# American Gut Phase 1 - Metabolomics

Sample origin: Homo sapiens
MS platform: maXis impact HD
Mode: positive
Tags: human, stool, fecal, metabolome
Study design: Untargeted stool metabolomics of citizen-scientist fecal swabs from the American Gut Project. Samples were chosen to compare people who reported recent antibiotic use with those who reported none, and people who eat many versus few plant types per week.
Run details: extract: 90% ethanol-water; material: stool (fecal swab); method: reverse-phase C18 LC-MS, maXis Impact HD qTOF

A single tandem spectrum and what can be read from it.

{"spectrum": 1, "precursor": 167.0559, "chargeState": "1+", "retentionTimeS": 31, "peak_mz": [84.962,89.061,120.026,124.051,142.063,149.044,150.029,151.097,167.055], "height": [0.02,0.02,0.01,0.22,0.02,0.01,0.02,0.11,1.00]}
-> Likely formula C6H6N4O2 ([M+H]+, ion C6H7N4O2+).
Ranked candidates for C6H6N4O2 [M+H]+: 7-methylxanthine, Cn1cnc2nc(O)nc(O)c21 0.15; 9-Methylxanthine, Cn1cnc2c(=O)[nH]c(=O)[nH]c21 0.06; 3-Methylxanthine, Cn1c(=O)[nH]c(=O)c2[nH]cnc21 0.05; 5-amino-3-methylimidazo[4,5-d][1,3]oxazin-7-one, Cn1cnc2c(=O)oc(N)nc21 0.04; other 0.70
Assigned peaks: 124.051 C5H6N3O+ loss of HNCO; 150.029 C6H4N3O2+ loss of NH3; 167.055 C6H7N4O2+ (precursor)
